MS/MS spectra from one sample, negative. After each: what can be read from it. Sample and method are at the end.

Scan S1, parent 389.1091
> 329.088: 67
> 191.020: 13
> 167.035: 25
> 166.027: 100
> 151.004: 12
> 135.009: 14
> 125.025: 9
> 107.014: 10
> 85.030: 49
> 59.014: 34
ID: C16H21O11-; most likely C14H18O9 as [M+CH3COO]-. No structure assigned. Energy setting: 27.5.
Peak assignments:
59.014: C2H3O2-
85.030: C4H5O2-
125.025: C6H5O3-
166.027: C8H6O4-•
167.035: C8H7O4-
191.020: C6H7O7-
329.088: C14H17O9- loss of C2H4O2

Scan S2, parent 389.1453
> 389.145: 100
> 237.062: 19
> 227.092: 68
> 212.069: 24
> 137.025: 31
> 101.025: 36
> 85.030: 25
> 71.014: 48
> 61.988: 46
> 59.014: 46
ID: Ion formula C17H25O10-; adduct and structure open. Class: Fatty Acyls. Energy setting: 27.5.
Peak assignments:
59.014: C2H3O2-
71.014: C3H3O2-
85.030: C4H5O2-
101.025: C4H5O3-
137.025: C7H5O3-
212.069: C10H12O5-•
227.092: C11H15O5-
237.062: C8H13O8-
389.145: C17H25O10- (precursor)

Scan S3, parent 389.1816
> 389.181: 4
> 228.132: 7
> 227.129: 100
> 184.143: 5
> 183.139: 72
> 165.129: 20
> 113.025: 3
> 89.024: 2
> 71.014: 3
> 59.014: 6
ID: C18H29O9-; most likely C18H30O9 as [M-H]-. No structure assigned. Energy setting: 27.5.
Peak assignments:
59.014: C2H3O2-
165.129: C11H17O-
183.139: C11H19O2-
227.129: C12H19O4-
389.181: C18H29O9- (precursor)

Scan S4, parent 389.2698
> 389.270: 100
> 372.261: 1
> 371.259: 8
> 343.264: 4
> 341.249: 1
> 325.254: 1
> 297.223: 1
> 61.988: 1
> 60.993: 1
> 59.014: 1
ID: Ion formula C24H37O4-; adduct and structure open. Class: Steroids and steroid derivatives. Energy setting: 27.5.
Peak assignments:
59.014: C2H3O2-
60.993: CHO3-
297.223: C21H29O- loss of C3H8O3
325.254: C23H33O- loss of CH2O2 + H2O
341.249: C23H33O2- loss of CH4O2
343.264: C23H35O2- loss of CH2O2
371.259: C24H35O3- loss of H2O
389.270: C24H37O4- (precursor)

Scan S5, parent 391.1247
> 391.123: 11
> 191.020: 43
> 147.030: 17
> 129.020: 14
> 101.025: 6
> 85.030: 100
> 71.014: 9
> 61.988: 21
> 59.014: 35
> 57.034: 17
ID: Ion formula C16H23O11-; adduct and structure open. Energy setting: 27.5.
Peak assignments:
57.034: C3H5O-
59.014: C2H3O2-
71.014: C3H3O2-
85.030: C4H5O2-
101.025: C4H5O3-
129.020: C5H5O4-
147.030: C5H7O5-
191.020: C6H7O7-
391.123: C16H23O11- (precursor)

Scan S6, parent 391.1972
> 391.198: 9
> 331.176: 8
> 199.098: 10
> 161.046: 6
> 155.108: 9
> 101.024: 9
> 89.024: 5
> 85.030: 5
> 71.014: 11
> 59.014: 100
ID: Ion formula C18H31O9-; adduct and structure open. Class: Fatty Acyls. Energy setting: 27.5.
Peak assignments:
59.014: C2H3O2-
71.014: C3H3O2-
85.030: C4H5O2-
89.024: C3H5O3-
101.024: C4H5O3-
155.108: C9H15O2-
161.046: C6H9O5-
199.098: C10H15O4-
331.176: C16H27O7- loss of C2H4O2
391.198: C18H31O9- (precursor)

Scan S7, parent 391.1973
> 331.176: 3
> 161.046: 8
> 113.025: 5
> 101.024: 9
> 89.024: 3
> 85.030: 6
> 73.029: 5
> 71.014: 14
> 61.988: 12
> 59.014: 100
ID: Ion formula C18H31O9-; adduct and structure open. Class: Fatty Acyls. Energy setting: 27.5.
Peak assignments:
59.014: C2H3O2-
71.014: C3H3O2-
73.029: C3H5O2-
85.030: C4H5O2-
101.024: C4H5O3-
113.025: C5H5O3-
161.046: C6H9O5-

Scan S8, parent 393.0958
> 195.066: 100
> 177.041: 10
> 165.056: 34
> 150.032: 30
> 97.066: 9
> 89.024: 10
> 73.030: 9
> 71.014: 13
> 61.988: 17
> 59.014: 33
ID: Ion formula C16H22ClO9-; adduct and structure open. Energy setting: 27.5.
Peak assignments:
59.014: C2H3O2-
71.014: C3H3O2-
73.030: C3H5O2-
89.024: C3H5O3-
97.066: C6H9O-
150.032: C8H6O3-•
165.056: C9H9O3-
177.041: C6H9O6-
195.066: C10H11O4-

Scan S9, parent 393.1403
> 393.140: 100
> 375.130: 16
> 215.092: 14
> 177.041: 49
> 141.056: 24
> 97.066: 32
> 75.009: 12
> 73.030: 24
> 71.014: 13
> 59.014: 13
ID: Ion formula C16H25O11-; adduct and structure open. Energy setting: 27.5.
Peak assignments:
59.014: C2H3O2-
71.014: C3H3O2-
73.030: C3H5O2-
75.009: C2H3O3-
97.066: C6H9O-
141.056: C7H9O3-
177.041: C6H9O6-
215.092: C10H15O5-
375.130: C16H23O10- loss of H2O
393.140: C16H25O11- (precursor)

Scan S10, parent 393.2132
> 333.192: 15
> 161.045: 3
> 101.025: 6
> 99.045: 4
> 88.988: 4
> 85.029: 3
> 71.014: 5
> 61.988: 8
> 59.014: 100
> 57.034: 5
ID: Ion formula C18H33O9-; adduct and structure open. Class: Fatty Acyls. Energy setting: 27.5.
Peak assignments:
57.034: C3H5O-
59.014: C2H3O2-
71.014: C3H3O2-
88.988: C2HO4-
99.045: C5H7O2-
101.025: C4H5O3-
333.192: C16H29O7- loss of C2H4O2

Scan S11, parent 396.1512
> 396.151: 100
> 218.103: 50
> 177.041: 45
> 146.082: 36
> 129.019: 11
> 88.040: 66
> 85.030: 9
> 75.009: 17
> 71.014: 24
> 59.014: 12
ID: Ion formula C15H26NO11-; adduct and structure open. Energy setting: 27.5.
Peak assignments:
59.014: C2H3O2-
71.014: C3H3O2-
75.009: C2H3O3-
85.030: C4H5O2-
88.040: C3H6NO2-
129.019: C5H5O4-
146.082: C6H12NO3-
177.041: C6H9O6-
218.103: C9H16NO5-
396.151: C15H26NO11- (precursor)

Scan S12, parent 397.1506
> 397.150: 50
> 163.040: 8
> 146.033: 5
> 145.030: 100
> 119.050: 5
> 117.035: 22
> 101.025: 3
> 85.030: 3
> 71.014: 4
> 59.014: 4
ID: C19H25O9-; most likely C19H26O9 as [M-H]-. No structure assigned. Energy setting: 27.5.
Peak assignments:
71.014: C3H3O2-
117.035: C8H5O-
119.050: C8H7O-
145.030: C9H5O2-
163.040: C9H7O3-
397.150: C19H25O9- (precursor)

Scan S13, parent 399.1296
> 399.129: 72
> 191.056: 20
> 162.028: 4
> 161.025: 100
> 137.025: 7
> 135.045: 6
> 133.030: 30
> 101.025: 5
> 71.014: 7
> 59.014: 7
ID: C18H23O10-; most likely C18H24O10 as [M-H]-. No structure assigned. Energy setting: 27.5.
Peak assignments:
59.014: C2H3O2-
71.014: C3H3O2-
101.025: C4H5O3-
133.030: C8H5O2-
135.045: C8H7O2-
137.025: C7H5O3-
161.025: C9H5O3-
191.056: C7H11O6-
399.129: C18H23O10- (precursor)

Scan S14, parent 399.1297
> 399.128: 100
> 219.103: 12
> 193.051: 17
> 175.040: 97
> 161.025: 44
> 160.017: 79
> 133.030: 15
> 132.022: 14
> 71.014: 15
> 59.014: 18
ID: C18H23O10-; most likely C18H24O10 as [M-H]-. No structure assigned. Class: Cinnamic acids and derivatives. Energy setting: 27.5.
Peak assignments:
59.014: C2H3O2-
71.014: C3H3O2-
133.030: C8H5O2-
161.025: C9H5O3-
175.040: C10H7O3-
193.051: C10H9O4-
219.103: C13H15O3-
399.128: C18H23O10- (precursor)
Chance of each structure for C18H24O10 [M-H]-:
COc1cc(C=CC(=O)OCCOC2OC(CO)C(O)C(O)C2O)ccc1O (in silico) (0.13)
not listed (0.87)

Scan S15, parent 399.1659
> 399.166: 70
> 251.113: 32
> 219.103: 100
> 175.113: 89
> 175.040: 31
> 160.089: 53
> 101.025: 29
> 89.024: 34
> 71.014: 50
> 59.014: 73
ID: C19H27O9-; most likely C19H28O9 as [M-H]-. No structure assigned. Energy setting: 27.5.
Peak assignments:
59.014: C2H3O2-
71.014: C3H3O2-
89.024: C3H5O3-
101.025: C4H5O3-
160.089: C11H12O-•
175.040: C10H7O3-
175.113: C12H15O-
219.103: C13H15O3-
251.113: C10H19O7-
399.166: C19H27O9- (precursor)
Chance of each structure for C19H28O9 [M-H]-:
Hexose +, CC1=CC(=O)CC(C)(C)C1(O)C=CC(=O)COC1OC(CO)C(O)C(O)C1O (0.10)
not listed (0.90)

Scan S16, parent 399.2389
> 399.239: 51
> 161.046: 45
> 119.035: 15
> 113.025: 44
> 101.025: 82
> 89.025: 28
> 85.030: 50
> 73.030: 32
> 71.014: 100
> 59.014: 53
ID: C21H35O7-; most likely C21H36O7 as [M-H]-. No structure assigned. Class: Prenol lipids. Energy setting: 27.5.
Peak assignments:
59.014: C2H3O2-
71.014: C3H3O2-
73.030: C3H5O2-
85.030: C4H5O2-
89.025: C3H5O3-
101.025: C4H5O3-
113.025: C5H5O3-
119.035: C4H7O4-
161.046: C6H9O5-
399.239: C21H35O7- (precursor)

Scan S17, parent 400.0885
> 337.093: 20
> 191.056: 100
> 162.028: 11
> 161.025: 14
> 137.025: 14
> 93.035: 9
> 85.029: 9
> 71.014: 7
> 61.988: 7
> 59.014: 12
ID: Ion formula probably C16H18NO11-. Energy setting: 27.5.
Peak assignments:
59.014: C2H3O2-
71.014: C3H3O2-
85.029: C4H5O2-
93.035: C6H5O-
137.025: C7H5O3-
161.025: C9H5O3-
191.056: C7H11O6-

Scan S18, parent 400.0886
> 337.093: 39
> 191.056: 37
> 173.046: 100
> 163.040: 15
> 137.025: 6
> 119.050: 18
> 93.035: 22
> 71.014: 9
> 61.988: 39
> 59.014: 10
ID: Precursor ion composition C16H18NO11-; no structure assigned. Energy setting: 27.5.
Peak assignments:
59.014: C2H3O2-
71.014: C3H3O2-
93.035: C6H5O-
119.050: C8H7O-
137.025: C7H5O3-
163.040: C9H7O3-
173.046: C7H9O5-
191.056: C7H11O6-

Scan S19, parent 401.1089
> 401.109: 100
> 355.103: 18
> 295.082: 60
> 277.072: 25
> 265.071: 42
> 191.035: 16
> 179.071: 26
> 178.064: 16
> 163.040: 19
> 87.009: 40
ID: Ion formula C17H21O11-; adduct and structure open. Energy setting: 27.5.
Peak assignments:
87.009: C3H3O3-
163.040: C9H7O3-
178.064: C10H10O3-•
179.071: C10H11O3-
191.035: C10H7O4-
265.071: C13H13O6-
277.072: C14H13O6-
295.082: C14H15O7-
355.103: C16H19O9- loss of CH2O2
401.109: C17H21O11- (precursor)

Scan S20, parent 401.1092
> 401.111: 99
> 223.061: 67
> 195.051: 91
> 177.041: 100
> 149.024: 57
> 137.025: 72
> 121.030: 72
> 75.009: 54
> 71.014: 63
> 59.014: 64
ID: Ion formula C17H21O11-; adduct and structure open. Class: Organooxygen compounds. Energy setting: 27.5.
Peak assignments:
59.014: C2H3O2-
71.014: C3H3O2-
75.009: C2H3O3-
121.030: C7H5O2-
137.025: C7H5O3-
149.024: C8H5O3-
177.041: C6H9O6-
195.051: C6H11O7-
223.061: C11H11O5-
401.111: C17H21O11- (precursor)
